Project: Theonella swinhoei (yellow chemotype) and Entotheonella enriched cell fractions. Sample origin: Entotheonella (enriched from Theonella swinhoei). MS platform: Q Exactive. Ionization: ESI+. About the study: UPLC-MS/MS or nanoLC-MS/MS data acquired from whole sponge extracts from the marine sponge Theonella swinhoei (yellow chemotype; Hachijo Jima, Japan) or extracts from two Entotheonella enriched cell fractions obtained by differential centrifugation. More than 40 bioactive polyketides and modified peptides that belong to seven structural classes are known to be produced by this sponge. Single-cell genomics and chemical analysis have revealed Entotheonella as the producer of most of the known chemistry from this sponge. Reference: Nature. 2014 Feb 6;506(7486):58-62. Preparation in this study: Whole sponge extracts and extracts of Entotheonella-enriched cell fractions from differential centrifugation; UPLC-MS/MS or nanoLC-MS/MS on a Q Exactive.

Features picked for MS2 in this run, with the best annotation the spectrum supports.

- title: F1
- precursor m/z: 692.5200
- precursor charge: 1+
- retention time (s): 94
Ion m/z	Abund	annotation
239.234	14	C16H31O+
282.276	6	C18H36NO+
551.498	100	C35H67O4+ (C2H8NO4P lost)
552.501	42
553.506	9
$$$$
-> Fragments are those of a phosphatidylethanolamine. Mass fits PE 32:0, C37H74NO8P, as [M+H]+.

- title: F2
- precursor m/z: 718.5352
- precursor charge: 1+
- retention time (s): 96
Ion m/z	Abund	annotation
55.055	11	C4H7+
57.070	79	C4H9+
67.054	46	C5H7+
69.070	45	C5H9+
71.086	59	C5H11+
81.070	58	C6H9+
83.085	68	C6H11+
83.994	8
85.101	49	C6H13+
89.059	8
93.070	6	C7H9+
95.085	100	C7H11+
97.101	52	C7H13+
109.101	54	C8H13+
121.055	6
121.100	9	C9H13+
123.115	10	C9H15+
129.015	6
135.115	7	C10H15+
184.071	8
197.236	8
308.294	9	C20H38NO+
$$$$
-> Ion formula C39H77NO8P+; adduct and structure open. Likely class: Glycerophospholipids. Confidence 0.99.

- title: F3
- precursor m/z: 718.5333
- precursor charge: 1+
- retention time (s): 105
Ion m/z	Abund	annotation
55.054	8	C4H7+
57.070	46	C4H9+
67.054	38	C5H7+
69.070	48	C5H9+
71.086	50	C5H11+
81.070	60	C6H9+
83.085	56	C6H11+
85.101	36	C6H13+
95.085	100	C7H11+
97.101	35	C7H13+
109.101	52	C8H13+
121.100	14	C9H13+
123.116	32	C9H15+
135.088	7
184.072	11	C5H15NO4P+
238.297	7
276.317	7
282.274	7
308.290	9
318.712	7
338.104	8
453.492	8
$$$$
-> Ion formula C39H77NO8P+; adduct and structure open. Likely class: Glycerophospholipids. Confidence 1.00.

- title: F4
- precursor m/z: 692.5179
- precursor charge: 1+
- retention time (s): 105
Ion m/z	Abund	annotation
55.054	7	C4H7+
57.070	84	C4H9+
67.054	13	C5H7+
69.070	27	C5H9+
71.086	100	C5H11+
78.009	5
79.959	6
81.070	51	C6H9+
83.085	46	C6H11+
85.101	67	C6H13+
95.085	100	C7H11+
97.101	32	C7H13+
98.132	6
109.101	43	C8H13+
122.076	7
123.115	9	C9H15+
137.131	8	C10H17+
184.072	28	C5H15NO4P+
239.235	7	C16H31O+
282.276	11	C18H36NO+
330.946	7
$$$$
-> Ion formula C37H75NO8P+; adduct and structure open. Likely class: Glycerophospholipids. Confidence 1.00.

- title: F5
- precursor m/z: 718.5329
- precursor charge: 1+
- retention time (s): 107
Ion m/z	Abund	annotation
55.055	16	C4H7+
57.070	67	C4H9+
67.054	27	C5H7+
69.070	40	C5H9+
71.082	7
71.086	42	C5H11+
81.070	56	C6H9+
83.085	48	C6H11+
85.101	30	C6H13+
92.015	7
95.085	100	C7H11+
97.101	27	C7H13+
109.101	31	C8H13+
121.100	12	C9H13+
123.116	14	C9H15+
308.292	11	C20H38NO+
412.871	7
577.515	10	C37H69O4+ (C2H8NO4P lost)
600.648	8
$$$$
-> Lipid PE 34:1 (C39H76NO8P, [M+H]+); chains and positions are not fixed. Confidence 0.93.

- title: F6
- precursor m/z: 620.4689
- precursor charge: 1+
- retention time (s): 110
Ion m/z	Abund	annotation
89.059	14
95.085	27	C7H11+
121.100	9	C9H13+
133.085	8
150.049	5
307.260	32	C20H35O2+
308.263	9
309.276	100	C20H37O2+
310.280	15
335.925	7
364.869	6
417.745	7
$$$$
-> C33H66NO9+; most likely C33H62O9 as [M+NH4]+. No structure assigned. Confidence 0.93.
Structure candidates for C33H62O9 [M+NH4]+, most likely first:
CCCCCCCCC=CCCCCCCCC(=O)OCCOCC(OCCO)C1CCC(OCCO)C1OCCO (11%)
not listed (89%)

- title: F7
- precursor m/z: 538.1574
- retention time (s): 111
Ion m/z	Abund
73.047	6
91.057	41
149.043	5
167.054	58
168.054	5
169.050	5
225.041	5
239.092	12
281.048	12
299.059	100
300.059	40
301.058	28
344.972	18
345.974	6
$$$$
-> Unassigned.

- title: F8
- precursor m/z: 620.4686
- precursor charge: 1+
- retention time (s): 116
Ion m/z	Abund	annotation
89.060	13
95.085	24	C7H11+
109.101	8	C8H13+
121.100	7	C9H13+
125.851	5
133.085	8
159.988	6
224.144	6
285.198	7
307.260	23	C20H35O2+
309.276	100	C20H37O2+
310.280	28
$$$$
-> C33H66NO9+; most likely C33H62O9 as [M+NH4]+. No structure assigned. Confidence 0.93.
Structure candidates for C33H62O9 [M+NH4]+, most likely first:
CCCCCCCCC=CCCCCCCCC(=O)OCCOCC(OCCO)C1CCC(OCCO)C1OCCO (11%)
not listed (89%)

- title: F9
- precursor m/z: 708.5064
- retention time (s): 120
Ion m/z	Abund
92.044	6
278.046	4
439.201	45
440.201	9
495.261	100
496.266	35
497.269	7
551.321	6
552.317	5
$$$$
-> No confident match or formula.

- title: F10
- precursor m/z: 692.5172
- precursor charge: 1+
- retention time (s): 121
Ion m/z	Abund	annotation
57.070	100	C4H9+
67.054	38	C5H7+
69.070	29	C5H9+
71.086	94	C5H11+
81.070	54	C6H9+
82.073	7
83.085	44	C6H11+
85.101	80	C6H13+
95.085	96	C7H11+
97.101	39	C7H13+
109.101	53	C8H13+
123.116	30	C9H15+
184.072	14	C5H15NO4P+
195.113	7	C8H20O3P+
239.235	8	C16H31O+
282.276	16
309.027	8
313.270	12
374.784	7
396.341	7
417.930	9
551.501	11	C35H67O4+ (C2H8NO4P lost)
$$$$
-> Ion formula C37H75NO8P+; adduct and structure open. Likely class: Glycerophospholipids. Confidence 1.00.

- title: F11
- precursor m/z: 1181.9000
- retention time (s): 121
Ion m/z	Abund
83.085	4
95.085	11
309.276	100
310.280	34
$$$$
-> Unassigned.

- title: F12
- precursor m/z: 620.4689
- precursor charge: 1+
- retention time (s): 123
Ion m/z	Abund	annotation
89.060	27
93.069	7	C7H9+
95.085	30	C7H11+
107.085	7	C8H11+
109.101	12	C8H13+
184.871	6
258.283	6
270.157	5
280.035	6
307.259	39
308.261	6
309.276	100	C20H37O2+
310.279	12
424.320	6
$$$$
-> C33H66NO9+; most likely C33H62O9 as [M+NH4]+. No structure assigned. Confidence 0.93.
Structure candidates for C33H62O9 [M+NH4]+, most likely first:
CCCCCCCCC=CCCCCCCCC(=O)OCCOCC(OCCO)C1CCC(OCCO)C1OCCO (11%)
not listed (89%)

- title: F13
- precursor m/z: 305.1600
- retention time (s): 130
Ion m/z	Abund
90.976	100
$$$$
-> No confident match or formula.

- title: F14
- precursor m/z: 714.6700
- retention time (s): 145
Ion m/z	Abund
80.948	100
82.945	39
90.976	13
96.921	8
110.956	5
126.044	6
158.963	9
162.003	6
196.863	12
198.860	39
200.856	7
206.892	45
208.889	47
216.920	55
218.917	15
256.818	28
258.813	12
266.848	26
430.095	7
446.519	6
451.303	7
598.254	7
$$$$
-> No annotation.

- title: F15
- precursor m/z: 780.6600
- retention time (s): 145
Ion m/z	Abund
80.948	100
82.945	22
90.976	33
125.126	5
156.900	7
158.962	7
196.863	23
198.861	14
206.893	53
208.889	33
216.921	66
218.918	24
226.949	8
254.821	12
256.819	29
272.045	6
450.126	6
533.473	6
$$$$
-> Unknown.

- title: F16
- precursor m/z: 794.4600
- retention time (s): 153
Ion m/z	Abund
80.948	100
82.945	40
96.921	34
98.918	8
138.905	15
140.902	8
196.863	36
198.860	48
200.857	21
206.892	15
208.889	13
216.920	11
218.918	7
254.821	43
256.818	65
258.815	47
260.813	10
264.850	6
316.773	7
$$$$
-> Unknown.

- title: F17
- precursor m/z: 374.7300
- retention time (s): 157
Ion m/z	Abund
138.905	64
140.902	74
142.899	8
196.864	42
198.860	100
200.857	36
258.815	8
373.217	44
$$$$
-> No annotation.

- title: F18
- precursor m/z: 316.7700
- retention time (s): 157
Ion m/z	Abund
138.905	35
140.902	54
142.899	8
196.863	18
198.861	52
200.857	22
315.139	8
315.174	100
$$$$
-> No annotation.

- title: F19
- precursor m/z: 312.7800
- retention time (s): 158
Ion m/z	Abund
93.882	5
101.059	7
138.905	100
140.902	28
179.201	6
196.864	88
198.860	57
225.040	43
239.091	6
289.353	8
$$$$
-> Unknown.

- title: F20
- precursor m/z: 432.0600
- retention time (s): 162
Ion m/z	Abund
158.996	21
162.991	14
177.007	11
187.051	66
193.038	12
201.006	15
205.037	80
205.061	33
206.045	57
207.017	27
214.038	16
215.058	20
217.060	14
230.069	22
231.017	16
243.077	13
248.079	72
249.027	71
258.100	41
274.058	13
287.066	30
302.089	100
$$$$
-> No confident match or formula.

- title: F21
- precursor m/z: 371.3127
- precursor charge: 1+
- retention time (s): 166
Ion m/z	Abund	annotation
55.055	4	C4H7+
57.070	21	C4H9+ from *CCCC
71.086	35	C5H11+
83.049	4	C5H7O+
91.057	11
101.059	71	C5H9O2+
111.043	51	C6H7O2+
129.054	100	C6H9O3+
130.057	4
147.064	65	C6H11O4+
$$$$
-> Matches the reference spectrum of Di(2-ethylhexyl) adipate. Formula C22H42O4, ion [M+H]+, structure CCCCC(CC)COC(=O)CCCCC(=O)OCC(CC)CCCC. (Lipids and lipid-like molecules / Fatty Acyls)

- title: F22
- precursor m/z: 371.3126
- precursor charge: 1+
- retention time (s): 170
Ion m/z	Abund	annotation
55.055	4	C4H7+
57.070	24	C4H9+ from *CCCC
71.086	33	C5H11+
83.049	4	C5H7O+
91.057	5
92.038	4
101.059	73	C5H9O2+
111.043	65	C6H7O2+
129.054	100	C6H9O3+
130.057	5
147.064	70	C6H11O4+
148.067	4
$$$$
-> Putatively Di(2-ethylhexyl) adipate (C22H42O4, [M+H]+): C(CCC(=O)OCC(CC)CCCC)CC(=O)OCC(CC)CCCC. Compound class: Fatty Acyls.

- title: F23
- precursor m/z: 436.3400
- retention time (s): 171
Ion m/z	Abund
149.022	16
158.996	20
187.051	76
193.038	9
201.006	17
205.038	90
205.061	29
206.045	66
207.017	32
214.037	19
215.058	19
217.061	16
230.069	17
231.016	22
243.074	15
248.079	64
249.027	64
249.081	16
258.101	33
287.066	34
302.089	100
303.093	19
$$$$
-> Unknown.

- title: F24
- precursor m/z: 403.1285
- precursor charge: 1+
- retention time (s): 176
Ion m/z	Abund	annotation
70.065	10	C4H8N+
200.051	10	C6H11NNaO5+
244.077	9	C8H15NNaO6+ (C6H9NO4 lost)
299.119	10	C11H20N2NaO6+ (C3H4O4 lost)
301.134	16	C11H22N2NaO6+ (C3H2O4 lost)
345.123	88	C12H22N2NaO8+ (C2H2O2 lost)
346.125	19
403.129	100	precursor
$$$$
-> Level 2: EGTA | C14H24N2O10 | [M+Na]+ | O=C(O)CN(CCOCCOCCN(CC(=O)O)CC(=O)O)CC(=O)O. Belongs to Carboxylic acids and derivatives.

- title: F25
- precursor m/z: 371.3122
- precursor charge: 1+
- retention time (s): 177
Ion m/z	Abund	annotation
55.055	4	C4H7+
57.070	25	C4H9+ from *CCCC
71.086	37	C5H11+
83.049	12	C5H7O+
91.057	10
101.059	81	C5H9O2+
111.043	72	C6H7O2+
112.047	5
129.054	100	C6H9O3+
147.064	62	C6H11O4+
$$$$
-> [M+H]+ of Di(2-ethylhexyl) adipate (C22H42O4); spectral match. C(C)C(CCCC)COC(=O)CCCCC(=O)OCC(CC)CCCC. Compound class: Lipids and lipid-like molecules / Fatty Acyls.
